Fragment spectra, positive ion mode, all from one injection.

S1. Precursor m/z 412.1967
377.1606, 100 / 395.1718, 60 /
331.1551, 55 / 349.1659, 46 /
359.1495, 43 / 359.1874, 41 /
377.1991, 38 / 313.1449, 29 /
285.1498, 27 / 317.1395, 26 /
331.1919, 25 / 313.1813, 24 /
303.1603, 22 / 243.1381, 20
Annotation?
C20H30NO8+; most likely C20H26O8 as [M+NH4]+. No structure assigned. Eluted at 6.6 min.
Assigned peaks: 243.1381 C16H19O2+ loss of C4H11NO6; 303.1603 C18H23O4+ loss of C2H7NO4; 317.1395 C18H21O5+ loss of C2H9NO3; 331.1551 C19H23O5+ loss of CH7NO3; 349.1659 C19H25O6+ loss of CH5NO2; 359.1495 C20H23O6+ loss of 2 H2O + NH3; 377.1606 C20H25O7+ loss of H2O + NH3

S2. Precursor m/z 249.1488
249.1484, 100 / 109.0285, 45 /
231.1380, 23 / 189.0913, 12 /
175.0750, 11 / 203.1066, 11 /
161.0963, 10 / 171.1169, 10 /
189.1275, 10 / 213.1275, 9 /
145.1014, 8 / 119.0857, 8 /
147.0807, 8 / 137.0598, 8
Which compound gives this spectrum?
Ion formula C15H21O3+; adduct and structure open. Eluted at 6.6 min.
Assigned peaks: 109.0285 C6H5O2+ loss of C9H16O; 119.0857 C9H11+ loss of C6H10O3; 137.0598 C8H9O2+ loss of C7H12O; 145.1014 C11H13+ loss of C4H8O3; 147.0807 C10H11O+ loss of C5H10O2; 161.0963 C11H13O+ loss of C4H8O2; 171.1169 C13H15+ loss of C2H6O3; 175.0750 C11H11O2+ loss of C4H10O; 189.0913 C12H13O2+ loss of C3H8O; 189.1275 C13H17O+ loss of C2H4O2; 203.1066 C13H15O2+ loss of C2H6O; 213.1275 C15H17O+ loss of 2 H2O; 231.1380 C15H19O2+ loss of H2O; 249.1484 C15H21O3+ (precursor)

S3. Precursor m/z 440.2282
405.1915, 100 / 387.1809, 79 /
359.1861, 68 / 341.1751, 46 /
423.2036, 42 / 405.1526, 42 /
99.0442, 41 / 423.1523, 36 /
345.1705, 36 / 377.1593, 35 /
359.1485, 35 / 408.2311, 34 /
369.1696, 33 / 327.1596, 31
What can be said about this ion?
C22H34NO8+; most likely C22H30O8 as [M+NH4]+. No structure assigned. Eluted at 6.6 min.
Assigned peaks: 99.0442 C5H7O2+; 327.1596 C20H23O4+ loss of C2H11NO4; 341.1751 C21H25O4+ loss of CH9NO4; 345.1705 C20H25O5+ loss of C2H9NO3; 359.1485 C20H23O6+ loss of C2H11NO2; 359.1861 C21H27O5+ loss of CH7NO3; 369.1696 C22H25O5+ loss of H9NO3; 377.1593 C20H25O7+ loss of C2H9NO; 387.1809 C22H27O6+ loss of 2 H2O + NH3; 405.1915 C22H29O7+ loss of H2O + NH3

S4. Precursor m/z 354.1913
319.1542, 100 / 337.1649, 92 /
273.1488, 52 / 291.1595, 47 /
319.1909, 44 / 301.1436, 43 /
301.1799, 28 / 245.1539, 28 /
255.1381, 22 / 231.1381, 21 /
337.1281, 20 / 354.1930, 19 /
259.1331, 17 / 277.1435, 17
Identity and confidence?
C18H28NO6+; most likely C18H24O6 as [M+NH4]+. No structure assigned. Eluted at 6.6 min.
Assigned peaks: 231.1381 C15H19O2+ loss of C3H9NO4; 245.1539 C16H21O2+ loss of C2H7NO4; 255.1381 C17H19O2+ loss of CH9NO4; 259.1331 C16H19O3+ loss of C2H9NO3; 273.1488 C17H21O3+ loss of CH7NO3; 277.1435 C16H21O4+ loss of C2H7NO2; 291.1595 C17H23O4+ loss of CH5NO2; 301.1436 C18H21O4+ loss of 2 H2O + NH3; 319.1542 C18H23O5+ loss of H2O + NH3; 337.1649 C18H25O6+ loss of NH3; 354.1930 C18H28NO6+ (precursor)

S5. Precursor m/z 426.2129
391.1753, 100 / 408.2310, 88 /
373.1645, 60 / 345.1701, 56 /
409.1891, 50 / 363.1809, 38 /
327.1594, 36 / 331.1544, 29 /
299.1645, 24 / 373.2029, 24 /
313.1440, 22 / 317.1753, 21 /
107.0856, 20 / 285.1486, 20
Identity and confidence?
C21H32NO8+; most likely C21H28O8 as [M+NH4]+. No structure assigned. Eluted at 6.6 min.
Assigned peaks: 107.0856 C8H11+; 285.1486 C18H21O3+ loss of C3H11NO5; 299.1645 C19H23O3+ loss of C2H9NO5; 313.1440 C19H21O4+ loss of C2H11NO4; 317.1753 C19H25O4+ loss of C2H7NO4; 327.1594 C20H23O4+ loss of CH9NO4; 331.1544 C19H23O5+ loss of C2H9NO3; 345.1701 C20H25O5+ loss of CH7NO3; 363.1809 C20H27O6+ loss of CH5NO2; 373.1645 C21H25O6+ loss of 2 H2O + NH3; 391.1753 C21H27O7+ loss of H2O + NH3

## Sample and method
Source given for the study: environmental samples
Mass spectrometer: Q Exactive
Study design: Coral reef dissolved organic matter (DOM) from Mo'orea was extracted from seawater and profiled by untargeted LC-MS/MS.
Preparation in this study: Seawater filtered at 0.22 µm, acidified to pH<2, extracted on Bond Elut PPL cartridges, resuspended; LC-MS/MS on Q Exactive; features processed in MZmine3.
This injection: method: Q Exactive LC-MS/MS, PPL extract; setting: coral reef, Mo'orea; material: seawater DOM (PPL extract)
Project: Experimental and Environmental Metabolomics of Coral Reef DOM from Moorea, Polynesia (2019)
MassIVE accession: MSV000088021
